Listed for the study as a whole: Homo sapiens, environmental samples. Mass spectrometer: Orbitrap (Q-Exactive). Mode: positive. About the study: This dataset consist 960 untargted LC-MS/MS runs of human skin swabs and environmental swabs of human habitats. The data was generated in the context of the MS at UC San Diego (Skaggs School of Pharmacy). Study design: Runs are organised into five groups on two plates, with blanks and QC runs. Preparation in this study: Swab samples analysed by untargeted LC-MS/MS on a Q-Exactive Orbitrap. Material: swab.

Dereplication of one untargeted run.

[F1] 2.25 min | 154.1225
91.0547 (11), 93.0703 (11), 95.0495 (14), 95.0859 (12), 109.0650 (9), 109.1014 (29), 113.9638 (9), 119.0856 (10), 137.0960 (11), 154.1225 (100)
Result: Ion formula C9H16NO+; adduct and structure open. (p = 0.96).
Peaks:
- 91.0547 = C7H7+
- 93.0703 = C7H9+
- 95.0495 = C6H7O+
- 95.0859 = C7H11+
- 109.0650 = C7H9O+
- 109.1014 = C8H13+
- 119.0856 = C9H11+
- 137.0960 = C9H13O+
- 154.1225 = C9H16NO+ (precursor)

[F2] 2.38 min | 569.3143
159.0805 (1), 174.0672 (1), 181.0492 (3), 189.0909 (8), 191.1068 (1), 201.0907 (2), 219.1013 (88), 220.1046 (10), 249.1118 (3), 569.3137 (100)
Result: [M+Na]+ of C24H50O13: dodecaethylene glycol, OCCOCCOCCOCCOCCOCCOCCOCCOCCOCCOCCOCCO. This ion alone may not settle the call. (p = 0.90).
Peaks:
- 189.0909 = C12H13O2+
- 219.1013 = C13H15O3+
- 569.3137 = C24H50NaO13+ (precursor)

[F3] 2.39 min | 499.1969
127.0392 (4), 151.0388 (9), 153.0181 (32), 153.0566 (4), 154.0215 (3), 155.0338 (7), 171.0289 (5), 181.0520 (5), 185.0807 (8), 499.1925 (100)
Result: Unknown.

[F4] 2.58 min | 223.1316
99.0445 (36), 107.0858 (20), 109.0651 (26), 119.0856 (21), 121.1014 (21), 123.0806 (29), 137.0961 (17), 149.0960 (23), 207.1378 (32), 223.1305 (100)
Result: Level 3: related to the [M+H-2H2O]+ ion of Dihydroartemisinin, CC1CCC2C(C)C(O)OC3OC4(C)CCC1C32OO4, with -C2H2 (-26.0157 Da). (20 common, 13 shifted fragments) Ion formula C13H19O3+. The scaffold is a hypothesis.
Peaks:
- 99.0445 = C5H7O2+
- 107.0858 = C8H11+
- 109.0651 = C7H9O+
- 119.0856 = C9H11+
- 121.1014 = C9H13+
- 137.0961 = C9H13O+
- 149.0960 = C10H13O+
- 223.1305 = C13H19O3+ (precursor)

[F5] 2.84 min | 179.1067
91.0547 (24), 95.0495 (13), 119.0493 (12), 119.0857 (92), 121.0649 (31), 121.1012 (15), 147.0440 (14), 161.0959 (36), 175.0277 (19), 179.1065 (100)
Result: Ion formula C11H15O2+; adduct and structure open. (p = 1.00).
Peaks:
- 91.0547 = C7H7+
- 95.0495 = C6H7O+
- 119.0493 = C8H7O+
- 119.0857 = C9H11+
- 121.0649 = C8H9O+
- 121.1012 = C9H13+
- 161.0959 = C11H13O+
- 179.1065 = C11H15O2+ (precursor)

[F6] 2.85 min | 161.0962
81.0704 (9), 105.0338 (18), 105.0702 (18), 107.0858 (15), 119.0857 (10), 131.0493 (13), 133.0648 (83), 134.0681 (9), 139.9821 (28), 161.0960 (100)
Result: Ion formula C11H13O+; adduct and structure open. (p = 1.00) Possibly an in-source product of F5.
Peaks:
- 81.0704 = C6H9+
- 105.0338 = C7H5O+
- 105.0702 = C8H9+
- 107.0858 = C8H11+
- 119.0857 = C9H11+
- 131.0493 = C9H7O+
- 133.0648 = C9H9O+
- 161.0960 = C11H13O+ (precursor)

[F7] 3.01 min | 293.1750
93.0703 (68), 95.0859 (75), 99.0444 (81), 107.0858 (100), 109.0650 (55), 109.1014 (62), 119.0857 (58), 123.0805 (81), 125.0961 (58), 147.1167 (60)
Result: No annotation.

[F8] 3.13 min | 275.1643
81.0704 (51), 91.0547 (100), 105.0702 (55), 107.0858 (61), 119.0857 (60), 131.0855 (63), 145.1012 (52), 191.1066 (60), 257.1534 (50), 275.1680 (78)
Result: Level 3: related to the [M+H-2H2O]+ ion of Dihydroartemisinin, CC1CCC2C(C)C(O)OC3OC4(C)CCC1C32OO4, with +C2H2 (+26.0157 Da). 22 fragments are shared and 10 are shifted. Ion formula C17H23O3+. The scaffold is a hypothesis.
Peaks:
- 81.0704 = C6H9+
- 91.0547 = C7H7+
- 105.0702 = C8H9+
- 107.0858 = C8H11+
- 119.0857 = C9H11+
- 131.0855 = C10H11+
- 145.1012 = C11H13+
- 191.1066 = C12H15O2+
- 257.1534 = C17H21O2+

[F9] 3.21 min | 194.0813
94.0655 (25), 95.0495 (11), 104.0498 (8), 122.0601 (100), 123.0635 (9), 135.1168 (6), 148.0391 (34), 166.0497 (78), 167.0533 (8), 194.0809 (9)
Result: Ion C10H12NO3+, likely [M+H]+ of C10H11NO3; structure open. (p = 0.96).
Peaks:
- 94.0655 = C6H8N+
- 95.0495 = C6H7O+
- 104.0498 = C7H6N+
- 122.0601 = C7H8NO+
- 148.0391 = C8H6NO2+
- 166.0497 = C8H8NO3+
- 194.0809 = C10H12NO3+ (precursor)

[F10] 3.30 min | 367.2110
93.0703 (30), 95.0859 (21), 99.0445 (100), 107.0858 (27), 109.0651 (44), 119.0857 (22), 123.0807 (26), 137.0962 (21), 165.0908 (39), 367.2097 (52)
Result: Ion formula probably C20H31O6+. (p = 0.67).
Peaks:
- 93.0703 = C7H9+
- 95.0859 = C7H11+
- 99.0445 = C5H7O2+
- 107.0858 = C8H11+
- 109.0651 = C7H9O+
- 119.0857 = C9H11+
- 137.0962 = C9H13O+
- 165.0908 = C10H13O2+
- 367.2097 = C20H31O6+ (precursor)

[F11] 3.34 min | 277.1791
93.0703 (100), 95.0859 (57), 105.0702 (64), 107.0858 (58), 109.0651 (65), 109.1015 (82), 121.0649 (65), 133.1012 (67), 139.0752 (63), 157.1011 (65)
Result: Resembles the [M+H-H2O]+ spectrum of FA 18:4+1O (CCC=CCC1C(=O)C=CC1CCCCCCCC(=O)O, m/z 275.2006); the precursor differs by +O -CH2. 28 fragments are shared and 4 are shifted. That gives C17H25O3+. The link is tentative.
Peaks:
- 93.0703 = C7H9+
- 95.0859 = C7H11+
- 105.0702 = C8H9+
- 107.0858 = C8H11+
- 109.0651 = C7H9O+
- 109.1015 = C8H13+
- 121.0649 = C8H9O+
- 133.1012 = C10H13+
- 157.1011 = C12H13+

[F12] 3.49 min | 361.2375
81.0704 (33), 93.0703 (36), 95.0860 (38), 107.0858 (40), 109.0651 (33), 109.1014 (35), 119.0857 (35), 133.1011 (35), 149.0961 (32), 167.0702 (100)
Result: Ion formula C22H33O4+; adduct and structure open. (p = 0.99).
Peaks:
- 81.0704 = C6H9+
- 93.0703 = C7H9+
- 95.0860 = C7H11+
- 107.0858 = C8H11+
- 109.0651 = C7H9O+
- 109.1014 = C8H13+
- 119.0857 = C9H11+
- 133.1011 = C10H13+
- 149.0961 = C10H13O+
- 167.0702 = C9H11O3+

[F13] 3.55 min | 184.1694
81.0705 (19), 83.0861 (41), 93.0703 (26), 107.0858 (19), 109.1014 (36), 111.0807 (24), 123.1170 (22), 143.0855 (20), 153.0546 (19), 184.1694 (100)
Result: Ion formula C11H22NO+; adduct and structure open. (p = 0.93).
Peaks:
- 81.0705 = C6H9+
- 83.0861 = C6H11+
- 93.0703 = C7H9+
- 107.0858 = C8H11+
- 109.1014 = C8H13+
- 111.0807 = C7H11O+
- 123.1170 = C9H15+
- 184.1694 = C11H22NO+ (precursor)

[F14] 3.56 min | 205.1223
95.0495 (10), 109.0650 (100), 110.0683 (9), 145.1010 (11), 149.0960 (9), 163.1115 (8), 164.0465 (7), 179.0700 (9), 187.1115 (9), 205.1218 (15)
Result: Ion formula C13H17O2+; adduct and structure open. (p = 1.00).
Peaks:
- 95.0495 = C6H7O+
- 109.0650 = C7H9O+
- 145.1010 = C11H13+
- 149.0960 = C10H13O+
- 163.1115 = C11H15O+
- 187.1115 = C13H15O+
- 205.1218 = C13H17O2+ (precursor)

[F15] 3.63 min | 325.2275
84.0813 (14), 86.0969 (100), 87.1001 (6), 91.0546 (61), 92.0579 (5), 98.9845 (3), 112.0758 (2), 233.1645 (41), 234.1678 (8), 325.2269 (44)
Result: [M]+ of Denatonium (C21H29N2O); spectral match. CC[N+](CC)(CC(=O)Nc1c(C)cccc1C)Cc1ccccc1 Stereochemistry is not determined.
Peaks:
- 84.0813 = C5H10N+
- 86.0969 = C5H12N+
- 91.0546 = C7H7+ benzyl/tropylium
- 112.0758 = C6H10NO+
- 233.1645 = C14H21N2O+
- 325.2269 = C21H29N2O+ (precursor)

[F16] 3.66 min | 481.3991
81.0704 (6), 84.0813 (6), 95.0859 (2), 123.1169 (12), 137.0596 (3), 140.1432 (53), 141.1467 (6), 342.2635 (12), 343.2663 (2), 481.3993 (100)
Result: Ion formula C28H53N2O4+; adduct and structure open. Class: Fatty Acyls. (p = 1.00).
Peaks:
- 81.0704 = C6H9+
- 84.0813 = C5H10N+
- 95.0859 = C7H11+
- 123.1169 = C9H15+
- 137.0596 = C8H9O2+
- 140.1432 = C9H18N+
- 342.2635 = C19H36NO4+
- 481.3993 = C28H53N2O4+ (precursor)

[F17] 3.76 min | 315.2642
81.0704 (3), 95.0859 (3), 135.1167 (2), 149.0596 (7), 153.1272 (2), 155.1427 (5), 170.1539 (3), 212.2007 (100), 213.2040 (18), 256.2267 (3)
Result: Ion formula C17H35N2O3+; adduct and structure open. (p = 0.99).
Peaks:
- 149.0596 = C9H9O2+
- 155.1427 = C10H19O+
- 212.2007 = C13H26NO+
Structure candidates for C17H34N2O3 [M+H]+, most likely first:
- 2-[3-(decanoylamino)propyl-dimethylazaniumyl]acetate, CCCCCCCCCC(=O)NCCC[N+](C)(C)CC(=O)[O-] 53%
- not listed 47%

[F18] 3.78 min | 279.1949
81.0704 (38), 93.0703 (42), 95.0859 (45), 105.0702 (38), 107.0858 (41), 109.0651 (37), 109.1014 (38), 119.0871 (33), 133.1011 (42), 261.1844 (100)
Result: Level 3: related to the [M+H]+ ion of 1-methyl-4-(6-methylhept-5-en-2-yl)-2,3-dioxabicyclo[2.2.2]oct-5-ene, CC(C)=CCCC(C)C12C=CC(C)(CC1)OO2, with +C2H2O (+42.0106 Da). 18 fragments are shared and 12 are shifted. Formula C17H26O3, [M+H]+. The formula is firmer than the structure.
Peaks:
- 81.0704 = C6H9+
- 93.0703 = C7H9+
- 95.0859 = C7H11+
- 105.0702 = C8H9+
- 107.0858 = C8H11+
- 109.0651 = C7H9O+
- 109.1014 = C8H13+
- 133.1011 = C10H13+
- 261.1844 = C17H25O2+

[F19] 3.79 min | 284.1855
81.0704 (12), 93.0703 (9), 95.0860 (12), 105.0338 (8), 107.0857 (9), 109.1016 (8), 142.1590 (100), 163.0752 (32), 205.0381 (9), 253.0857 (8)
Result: Ion formula C15H26NO4+; adduct and structure open. (p = 0.99).
Peaks:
- 81.0704 = C6H9+
- 93.0703 = C7H9+
- 95.0860 = C7H11+
- 105.0338 = C7H5O+
- 107.0857 = C8H11+
- 109.1016 = C8H13+

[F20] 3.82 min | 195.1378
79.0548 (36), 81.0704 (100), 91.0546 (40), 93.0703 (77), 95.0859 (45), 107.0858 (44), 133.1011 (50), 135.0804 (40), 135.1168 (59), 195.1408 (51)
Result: No confident match or formula.
